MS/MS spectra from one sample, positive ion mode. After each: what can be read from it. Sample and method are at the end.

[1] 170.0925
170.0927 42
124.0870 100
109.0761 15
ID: Likely formula C7H11N3O2 ([M+H]+, ion C7H12N3O2+). Likely class: Carboxylic acids and derivatives. Confidence 1.00. RT 8.8 min. CE 30.
Annotated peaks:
170.0927 C7H12N3O2+ precursor
124.0870 C6H10N3+ (CH2O2 lost)
109.0761 C6H9N2+ (CH3NO2 lost)
Structure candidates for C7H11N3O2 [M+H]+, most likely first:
1-Methyl-L-histidine, Cn1cnc(CC(N)C(=O)O)c1 (0.36)
2-amino-3-(2-methyl-1H-imidazol-5-yl)propanoic acid, Cc1ncc(CC(N)C(=O)O)[nH]1 (0.03)
none of these (0.61)

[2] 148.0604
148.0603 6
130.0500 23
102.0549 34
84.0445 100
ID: Best structure, with high confidence: glutamic acid, NC(CCC(=O)O)C(=O)O (C5H9NO4, [M+H]+). Confidence 0.94. RT 8.8 min. CE 30.
Annotated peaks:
148.0603 C5H10NO4+ precursor
130.0500 C5H8NO3+ (H2O lost)
102.0549 C4H8NO2+ (CH2O2 lost)
84.0445 C4H6NO+ (CH2O2 + H2O lost)
Structure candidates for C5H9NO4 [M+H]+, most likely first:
glutamic acid, NC(CCC(=O)O)C(=O)O (0.94)
none of these (0.06)

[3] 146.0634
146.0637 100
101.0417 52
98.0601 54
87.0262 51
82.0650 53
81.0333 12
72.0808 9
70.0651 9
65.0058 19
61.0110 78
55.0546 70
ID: Ion formula C6H12NOS+; adduct and structure open. Likely class: Sulfoxides. Confidence 1.00. RT 8.8 min. CE 30.
Annotated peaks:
146.0637 C6H12NOS+ precursor
101.0417 C5H9S+ (CH3NO lost)
98.0601 C5H8NO+ (CH4S lost)
87.0262 C4H7S+ (C2H5NO lost)
82.0650 C5H8N+ (CH4OS lost)
81.0333 C5H5O+ (CH7NS lost)
72.0808 C4H10N+ (C2H2OS lost)
70.0651 C4H8N+ (C2H4OS lost)
65.0058 CH5OS+ (C5H7N lost)
61.0110 C2H5S+ (C4H7NO lost)
55.0546 C4H7+ (C2H5NOS lost)

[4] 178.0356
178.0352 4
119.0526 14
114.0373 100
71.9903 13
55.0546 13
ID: Putatively sulforaphane (C6H11NOS2, [M+H]+): CS(=O)CCCCN=C=S Regioisomers cannot be ruled out by MS2. RT 8.8 min. CE 30.
Annotated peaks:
178.0352 C6H12NOS2+ precursor
119.0526 C5H11OS+ from *CCCCS(C)=O
114.0373 C5H8NS+ from *CCCCN=C=S
71.9903 C2H2NS+
55.0546 C4H7+

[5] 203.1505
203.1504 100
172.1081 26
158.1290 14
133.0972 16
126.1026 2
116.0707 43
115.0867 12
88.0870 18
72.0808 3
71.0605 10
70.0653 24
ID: [M+H]+ of Symmetric dimethylarginine (C8H18N4O2); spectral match. CN=C(NC)NCCCC(N)C(=O)O The spectrum does not separate it from N,N-dimethylarginine (CN(C)C(N)=NCCCC(N)C(=O)O). RT 8.8 min. CE 30.
Annotated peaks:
203.1504 C8H19N4O2+ precursor
172.1081 C7H14N3O2+ (CH5N lost)
158.1290 C7H16N3O+ (CH3NO lost)
133.0972 C5H13N2O2+ (C3H6N2 lost)
126.1026 C6H12N3+ (C2H7NO2 lost)
116.0707 C5H10NO2+ (C3H9N3 lost)
115.0867 C5H11N2O+ (C3H8N2O lost)
88.0870 C3H10N3+
72.0808 C4H10N+
71.0605 C3H7N2+
70.0653 C4H8N+

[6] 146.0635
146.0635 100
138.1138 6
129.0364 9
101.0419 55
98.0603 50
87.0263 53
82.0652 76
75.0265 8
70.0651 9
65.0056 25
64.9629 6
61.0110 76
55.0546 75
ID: Ion formula C6H12NOS+; adduct and structure open. Confidence 1.00. RT 8.9 min. CE 30.
Annotated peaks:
146.0635 C6H12NOS+ precursor
129.0364 C6H9OS+ (NH3 lost)
101.0419 C5H9S+ (CH3NO lost)
98.0603 C5H8NO+ (CH4S lost)
87.0263 C4H7S+ (C2H5NO lost)
82.0652 C5H8N+ (CH4OS lost)
75.0265 C3H7S+ (C3H5NO lost)
70.0651 C4H8N+ (C2H4OS lost)
65.0056 CH5OS+ (C5H7N lost)
61.0110 C2H5S+ (C4H7NO lost)
55.0546 C4H7+ (C2H5NOS lost)

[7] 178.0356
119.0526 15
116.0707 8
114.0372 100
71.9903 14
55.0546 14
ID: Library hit: sulforaphane; C6H11NOS2; [M+H]+; CS(=O)CCCCN=C=S. Compound class: Organosulfur compounds / Sulfoxides. RT 8.9 min. CE 30.
Annotated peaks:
119.0526 C5H11OS+ from *CCCCS(C)=O
114.0372 C5H8NS+ from *CCCCN=C=S
71.9903 C2H2NS+
55.0546 C4H7+

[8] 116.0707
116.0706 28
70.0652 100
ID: Ion formula C5H10NO2+; adduct and structure open. Likely class: Carboxylic acids and derivatives. Possibly formed in the source. Confidence 1.00. RT 8.9 min. CE 30.
Annotated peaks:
116.0706 C5H10NO2+ precursor
70.0652 C4H8N+ (CH2O2 lost)

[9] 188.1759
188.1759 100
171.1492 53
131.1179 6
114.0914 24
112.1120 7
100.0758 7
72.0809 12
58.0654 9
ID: [M+H]+ of N8-Acetylspermidine (C9H21N3O); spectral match. NCCCNCCCCN=C(C)O Stereochemistry is not determined. (Organic acids and derivatives / Carboximidic acids and derivatives). RT 8.9 min. CE 30.
Annotated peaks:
188.1759 C9H22N3O+ precursor
171.1492 C9H19N2O+ (NH3 lost)
131.1179 C6H15N2O+ from *NCCCCN=C(C)O
114.0914 C6H12NO+ from *CCCCN=C(C)O
112.1120 C7H14N+ (C2H8N2O lost)
100.0758 C5H10NO+ from *CCCN=C(C)O
72.0809 C4H10N+
58.0654 C3H8N+

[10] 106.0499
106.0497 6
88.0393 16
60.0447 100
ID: Best structure, with high confidence: SERINE, NC(CO)C(=O)O (C3H7NO3, [M+H]+). Likely class: Carboxylic acids and derivatives. Confidence 0.92. RT 8.9 min. CE 30.
Annotated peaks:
106.0497 C3H8NO3+ precursor
88.0393 C3H6NO2+ (H2O lost)
60.0447 C2H6NO+ (CH2O2 lost)
Structure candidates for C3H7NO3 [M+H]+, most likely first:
SERINE, NC(CO)C(=O)O (0.92)
none of these (0.08)

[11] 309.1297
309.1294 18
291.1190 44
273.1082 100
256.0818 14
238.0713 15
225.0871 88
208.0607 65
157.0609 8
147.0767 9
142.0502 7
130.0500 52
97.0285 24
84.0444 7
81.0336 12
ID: Likely formula C11H20N2O8 ([M+H]+, ion C11H21N2O8+). Likely class: Carboxylic acids and derivatives. Confidence 1.00. RT 8.9 min. CE 30.
Annotated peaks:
309.1294 C11H21N2O8+ precursor
291.1190 C11H19N2O7+ (H2O lost)
273.1082 C11H17N2O6+ (2 H2O lost)
256.0818 C11H14NO6+ (2 H2O + NH3 lost)
238.0713 C11H12NO5+ (H9NO3 lost)
225.0871 C10H13N2O4+ (CH8O4 lost)
208.0607 C10H10NO4+
157.0609 C6H9N2O3+
147.0767 C5H11N2O3+
142.0502 C6H8NO3+
130.0500 C5H8NO3+
97.0285 C5H5O2+
84.0444 C4H6NO+
81.0336 C5H5O+
Structure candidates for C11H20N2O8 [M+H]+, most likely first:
NC(=O)CCC(NCC(=O)C(O)C(O)C(O)CO)C(=O)O (0.45)
NC(=O)CCC(NC(C=O)C(O)C(O)C(O)CO)C(=O)O (in silico) (0.03)
none of these (0.52)

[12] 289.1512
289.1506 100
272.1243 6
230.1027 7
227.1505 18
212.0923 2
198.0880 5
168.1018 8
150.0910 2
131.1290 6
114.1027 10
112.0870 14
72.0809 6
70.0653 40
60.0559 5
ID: Likely formula C11H20N4O5 ([M+H]+, ion C11H21N4O5+). Confidence 0.87. RT 8.9 min. CE 30.
Annotated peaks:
289.1506 C11H21N4O5+ precursor
272.1243 C11H18N3O5+ (NH3 lost)
230.1027 C10H16NO5+ (CH5N3 lost)
227.1505 C10H19N4O2+ (CH2O3 lost)
212.0923 C10H14NO4+ (CH7N3O lost)
198.0880 C8H12N3O3+ (C3H9NO2 lost)
168.1018 C9H14NO2+
150.0910 C9H12NO+
131.1290 C5H15N4+
114.1027 C5H12N3+
112.0870 C5H10N3+
72.0809 C4H10N+
70.0653 C4H8N+

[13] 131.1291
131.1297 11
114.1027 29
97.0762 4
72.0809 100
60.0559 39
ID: Ion formula C5H15N4+; adduct and structure open. Likely class: Organonitrogen compounds. Possibly formed in the source. Confidence 1.00. RT 8.9 min. CE 30.
Annotated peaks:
131.1297 C5H15N4+ precursor
114.1027 C5H12N3+ (NH3 lost)
72.0809 C4H10N+ (CH5N3 lost)

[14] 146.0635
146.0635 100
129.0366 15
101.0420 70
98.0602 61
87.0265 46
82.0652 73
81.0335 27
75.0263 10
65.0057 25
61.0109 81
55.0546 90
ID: Ion formula C6H12NOS+; adduct and structure open. Likely class: Sulfoxides. Confidence 1.00. RT 8.9 min. CE 30.
Annotated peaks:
146.0635 C6H12NOS+ precursor
129.0366 C6H9OS+ (NH3 lost)
101.0420 C5H9S+ (CH3NO lost)
98.0602 C5H8NO+ (CH4S lost)
87.0265 C4H7S+ (C2H5NO lost)
82.0652 C5H8N+ (CH4OS lost)
81.0335 C5H5O+ (CH7NS lost)
75.0263 C3H7S+ (C3H5NO lost)
65.0057 CH5OS+ (C5H7N lost)
61.0109 C2H5S+ (C4H7NO lost)
55.0546 C4H7+ (C2H5NOS lost)

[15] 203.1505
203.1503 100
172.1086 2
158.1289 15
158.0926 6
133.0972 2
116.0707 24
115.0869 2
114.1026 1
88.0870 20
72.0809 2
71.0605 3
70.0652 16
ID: Ion formula C8H19N4O2+; adduct and structure open. Likely class: Carboxylic acids and derivatives. Confidence 1.00. RT 8.9 min. CE 30.
Annotated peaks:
203.1503 C8H19N4O2+ precursor
172.1086 C7H14N3O2+ (CH5N lost)
158.1289 C7H16N3O+ (CH3NO lost)
158.0926 C6H12N3O2+ (C2H7N lost)
133.0972 C5H13N2O2+ (C3H6N2 lost)
116.0707 C5H10NO2+ (C3H9N3 lost)
115.0869 C5H11N2O+ (C3H8N2O lost)
114.1026 C5H12N3+ (C3H7NO2 lost)
88.0870 C3H10N3+
72.0809 C4H10N+
71.0605 C3H7N2+
70.0652 C4H8N+

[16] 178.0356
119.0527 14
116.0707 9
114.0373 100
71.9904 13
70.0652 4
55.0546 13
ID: Level 2: sulforaphane | C6H11NOS2 | [M+H]+ | CS(=O)CCCCN=C=S Isomers are not excluded. Compound class: Organosulfur compounds > Sulfoxides. RT 8.9 min. CE 30.
Annotated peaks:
119.0527 C5H11OS+ from *CCCCS(C)=O
114.0373 C5H8NS+ from *CCCCN=C=S
71.9904 C2H2NS+
55.0546 C4H7+

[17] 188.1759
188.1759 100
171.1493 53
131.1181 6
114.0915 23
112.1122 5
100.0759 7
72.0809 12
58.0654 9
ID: Level 2: N8-Acetylspermidine | C9H21N3O | [M+H]+ | CC(O)=NCCCCNCCCN. (Organic acids and derivatives > Carboximidic acids and derivatives). RT 9.0 min. CE 30.
Annotated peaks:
188.1759 C9H22N3O+ precursor
171.1493 C9H19N2O+ (NH3 lost)
131.1181 C6H15N2O+ from *NCCCCN=C(C)O
114.0915 C6H12NO+ from *CCCCN=C(C)O
112.1122 C7H14N+ (C2H8N2O lost)
100.0759 C5H10NO+ from *CCCN=C(C)O
72.0809 C4H10N+
58.0654 C3H8N+

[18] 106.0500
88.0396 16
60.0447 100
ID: Best structure, with high confidence: SERINE, NC(CO)C(=O)O (C3H7NO3, [M+H]+). Likely class: Carboxylic acids and derivatives. Confidence 0.92. RT 9.0 min. CE 30.
Annotated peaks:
88.0396 C3H6NO2+ (H2O lost)
60.0447 C2H6NO+ (CH2O2 lost)
Structure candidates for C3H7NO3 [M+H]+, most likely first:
SERINE, NC(CO)C(=O)O (0.92)
none of these (0.08)

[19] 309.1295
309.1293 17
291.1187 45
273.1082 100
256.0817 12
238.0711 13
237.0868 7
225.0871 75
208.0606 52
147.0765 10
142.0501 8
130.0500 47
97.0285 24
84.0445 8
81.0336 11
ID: Likely formula C11H20N2O8 ([M+H]+, ion C11H21N2O8+). Confidence 1.00. RT 9.0 min. CE 30.
Annotated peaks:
309.1293 C11H21N2O8+ precursor
291.1187 C11H19N2O7+ (H2O lost)
273.1082 C11H17N2O6+ (2 H2O lost)
256.0817 C11H14NO6+ (2 H2O + NH3 lost)
238.0711 C11H12NO5+ (H9NO3 lost)
237.0868 C11H13N2O4+ (H8O4 lost)
225.0871 C10H13N2O4+ (CH8O4 lost)
208.0606 C10H10NO4+
147.0765 C5H11N2O3+
142.0501 C6H8NO3+
130.0500 C5H8NO3+
97.0285 C5H5O2+
84.0445 C4H6NO+
81.0336 C5H5O+
Structure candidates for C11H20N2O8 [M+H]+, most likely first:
NC(=O)CCC(NCC(=O)C(O)C(O)C(O)CO)C(=O)O (0.45)
NC(=O)CCC(NC(C=O)C(O)C(O)C(O)CO)C(=O)O (in silico) (0.03)
none of these (0.52)

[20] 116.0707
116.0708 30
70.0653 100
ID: Ion formula C5H10NO2+; adduct and structure open. Likely class: Carboxylic acids and derivatives. Possibly formed in the source. Confidence 1.00. RT 9.0 min. CE 30.
Annotated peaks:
116.0708 C5H10NO2+ precursor
70.0653 C4H8N+ (CH2O2 lost)

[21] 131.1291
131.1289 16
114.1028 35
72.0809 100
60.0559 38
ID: Ion formula C5H15N4+; adduct and structure open. Likely class: Organonitrogen compounds. Possibly formed in the source. Confidence 1.00. RT 9.0 min. CE 30.
Annotated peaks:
131.1289 C5H15N4+ precursor
114.1028 C5H12N3+ (NH3 lost)
72.0809 C4H10N+ (CH5N3 lost)

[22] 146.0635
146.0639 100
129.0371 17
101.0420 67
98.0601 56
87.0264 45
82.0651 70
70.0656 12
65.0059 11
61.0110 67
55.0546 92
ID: Ion formula C6H12NOS+; adduct and structure open. Likely class: Sulfoxides. Confidence 1.00. RT 9.0 min. CE 30.
Annotated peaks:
146.0639 C6H12NOS+ precursor
129.0371 C6H9OS+ (NH3 lost)
101.0420 C5H9S+ (CH3NO lost)
98.0601 C5H8NO+ (CH4S lost)
87.0264 C4H7S+ (C2H5NO lost)
82.0651 C5H8N+ (CH4OS lost)
70.0656 C4H8N+ (C2H4OS lost)
65.0059 CH5OS+ (C5H7N lost)
61.0110 C2H5S+ (C4H7NO lost)
55.0546 C4H7+ (C2H5NOS lost)

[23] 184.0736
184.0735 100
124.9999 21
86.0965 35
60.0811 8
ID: Ion formula C5H15NO4P+; adduct and structure open. Confidence 1.00. RT 9.0 min. CE 30.
Annotated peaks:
184.0735 C5H15NO4P+ precursor
124.9999 C2H6O4P+ (C3H9N lost)
86.0965 C5H12N+ (H3PO4 lost)
60.0811 C3H10N+

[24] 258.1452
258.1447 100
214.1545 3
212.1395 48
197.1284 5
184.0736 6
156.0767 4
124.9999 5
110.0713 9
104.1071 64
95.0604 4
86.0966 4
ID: Ion formula probably C11H20N3O4+. Confidence 0.79. RT 9.0 min. CE 30.
Annotated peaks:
258.1447 C11H20N3O4+ precursor
214.1545 C10H20N3O2+ (CO2 lost)
212.1395 C10H18N3O2+ (CH2O2 lost)
197.1284 C10H17N2O2+ (CH3NO2 lost)
156.0767 C6H10N3O2+
110.0713 C5H8N3+
104.1071 C5H14NO+
95.0604 C5H7N2+
86.0966 C5H12N+

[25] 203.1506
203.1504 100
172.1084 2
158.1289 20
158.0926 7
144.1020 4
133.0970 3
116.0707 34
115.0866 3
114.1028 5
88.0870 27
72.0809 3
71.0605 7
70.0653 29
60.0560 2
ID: Ion formula C8H19N4O2+; adduct and structure open. Likely class: Carboxylic acids and derivatives. Possibly formed in the source. Confidence 1.00. RT 9.0 min. CE 30.
Annotated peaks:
203.1504 C8H19N4O2+ precursor
172.1084 C7H14N3O2+ (CH5N lost)
158.1289 C7H16N3O+ (CH3NO lost)
158.0926 C6H12N3O2+ (C2H7N lost)
144.1020 C7H14NO2+ (CH5N3 lost)
133.0970 C5H13N2O2+ (C3H6N2 lost)
116.0707 C5H10NO2+ (C3H9N3 lost)
115.0866 C5H11N2O+ (C3H8N2O lost)
114.1028 C5H12N3+ (C3H7NO2 lost)
88.0870 C3H10N3+
72.0809 C4H10N+
71.0605 C3H7N2+
70.0653 C4H8N+

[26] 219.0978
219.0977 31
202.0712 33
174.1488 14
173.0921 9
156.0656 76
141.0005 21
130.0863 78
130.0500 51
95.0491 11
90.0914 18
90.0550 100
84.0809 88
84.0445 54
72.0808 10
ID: Likely formula C8H14N2O5 ([M+H]+, ion C8H15N2O5+). Likely class: Carboxylic acids and derivatives. Confidence 0.99. RT 9.0 min. CE 30.
Annotated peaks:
219.0977 C8H15N2O5+ precursor
202.0712 C8H12NO5+ (NH3 lost)
173.0921 C7H13N2O3+ (CH2O2 lost)
156.0656 C7H10NO3+ (CH5NO2 lost)
130.0863 C6H12NO2+ (C2H3NO3 lost)
130.0500 C5H8NO3+ (C3H7NO2 lost)
95.0491 C6H7O+
90.0914 C4H12NO+
90.0550 C3H8NO2+
84.0809 C5H10N+
84.0445 C4H6NO+
72.0808 C4H10N+
Structure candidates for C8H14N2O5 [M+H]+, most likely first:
CC(NC(=O)CCC(N)C(=O)O)C(=O)O (0.14)
none of these (0.86)

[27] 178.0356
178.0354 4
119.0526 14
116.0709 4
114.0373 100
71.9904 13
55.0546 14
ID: C6H11NOS2, seen as [M+H]+. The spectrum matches sulforaphane, CS(=O)CCCCN=C=S (MSI level 2). RT 9.0 min. CE 30.
Annotated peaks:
178.0354 C6H12NOS2+ precursor
119.0526 C5H11OS+ from *CCCCS(C)=O
114.0373 C5H8NS+ from *CCCCN=C=S
71.9904 C2H2NS+
55.0546 C4H7+

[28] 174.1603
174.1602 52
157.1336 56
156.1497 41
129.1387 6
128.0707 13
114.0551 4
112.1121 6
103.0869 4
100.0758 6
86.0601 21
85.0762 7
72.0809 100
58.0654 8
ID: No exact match. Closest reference: 3-hydroxypropionyl spermidine, NCCCNCCCCNC(=O)CCO ([M+H]+ 218.1863), shifted by -44.0262 (-C2H4O). That gives C8H19N3O ([M+H]+). The scaffold is a hypothesis. RT 9.0 min. CE 30.
Annotated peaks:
174.1602 C8H20N3O+ precursor
157.1336 C8H17N2O+ (NH3 lost)
156.1497 C8H18N3+ (H2O lost)
129.1387 C7H17N2+ (CH3NO lost)
112.1121 C7H14N+ (CH6N2O lost)
103.0869 C4H11N2O+ (C4H9N lost)
100.0758 C5H10NO+ (C3H10N2 lost)
86.0601 C4H8NO+ (C4H12N2 lost)
72.0809 C4H10N+
58.0654 C3H8N+

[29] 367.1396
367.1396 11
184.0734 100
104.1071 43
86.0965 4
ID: Ion formula C10H29N2O8P2+; adduct and structure open. This ion alone may not settle the call. Confidence 0.98. RT 9.0 min. CE 30.
Annotated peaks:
367.1396 C10H29N2O8P2+ precursor
184.0734 C5H15NO4P+
104.1071 C5H14NO+
86.0965 C5H12N+

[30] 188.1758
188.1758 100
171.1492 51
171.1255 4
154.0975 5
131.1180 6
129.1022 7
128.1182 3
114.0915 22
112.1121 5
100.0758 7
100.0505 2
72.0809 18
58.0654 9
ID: C9H21N3O, seen as [M+H]+. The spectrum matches N8-Acetylspermidine, CC(O)=NCCCCNCCCN (MSI level 2). (Organic acids and derivatives / Carboximidic acids and derivatives). RT 9.0 min. CE 30.
Annotated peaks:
188.1758 C9H22N3O+ precursor
171.1492 C9H19N2O+ (NH3 lost)
131.1180 C6H15N2O+ from *NCCCCN=C(C)O
114.0915 C6H12NO+ from *CCCCN=C(C)O
112.1121 C7H14N+ (C2H8N2O lost)
100.0758 C5H10NO+ from *CCCN=C(C)O
72.0809 C4H10N+
58.0654 C3H8N+

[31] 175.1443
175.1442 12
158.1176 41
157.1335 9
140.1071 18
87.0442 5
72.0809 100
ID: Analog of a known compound (NCCCCNC(=O)CCC(=O)O); mass difference -13.9793, +H2 -O. Ion C8H19N2O2+, neutral C8H18N2O2. The formula is firmer than the structure. RT 9.0 min. CE 30.
Annotated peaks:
175.1442 C8H19N2O2+ precursor
158.1176 C8H16NO2+ (NH3 lost)
140.1071 C8H14NO+ (H2O + NH3 lost)
87.0442 C4H7O2+ (C4H12N2 lost)
72.0809 C4H10N+

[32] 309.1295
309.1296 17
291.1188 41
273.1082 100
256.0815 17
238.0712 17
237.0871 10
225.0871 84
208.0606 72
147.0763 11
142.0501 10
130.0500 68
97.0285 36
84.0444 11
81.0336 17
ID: Likely formula C11H20N2O8 ([M+H]+, ion C11H21N2O8+). Likely class: Carboxylic acids and derivatives. Confidence 1.00. RT 9.0 min. CE 30.
Annotated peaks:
309.1296 C11H21N2O8+ precursor
291.1188 C11H19N2O7+ (H2O lost)
273.1082 C11H17N2O6+ (2 H2O lost)
256.0815 C11H14NO6+ (2 H2O + NH3 lost)
238.0712 C11H12NO5+ (H9NO3 lost)
237.0871 C11H13N2O4+ (H8O4 lost)
225.0871 C10H13N2O4+ (CH8O4 lost)
208.0606 C10H10NO4+
147.0763 C5H11N2O3+
142.0501 C6H8NO3+
130.0500 C5H8NO3+
97.0285 C5H5O2+
84.0444 C4H6NO+
81.0336 C5H5O+
Structure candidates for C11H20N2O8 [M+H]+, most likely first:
NC(=O)CCC(NCC(=O)C(O)C(O)C(O)CO)C(=O)O (0.45)
NC(=O)CCC(NC(C=O)C(O)C(O)C(O)CO)C(=O)O (in silico) (0.03)
none of these (0.52)

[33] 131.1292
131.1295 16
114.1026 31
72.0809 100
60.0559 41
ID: Ion formula C5H15N4+; adduct and structure open. Likely class: Organonitrogen compounds. Confidence 1.00. RT 9.0 min. CE 30.
Annotated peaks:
131.1295 C5H15N4+ precursor
114.1026 C5H12N3+ (NH3 lost)
72.0809 C4H10N+ (CH5N3 lost)

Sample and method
Organism or sample type: Arabidopsis thaliana
Acquired on: Thermo Q Exactive HF hybrid Orbitrap
Run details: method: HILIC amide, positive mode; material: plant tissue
Project: Arabidopsis Nit1 knockout metabolomics
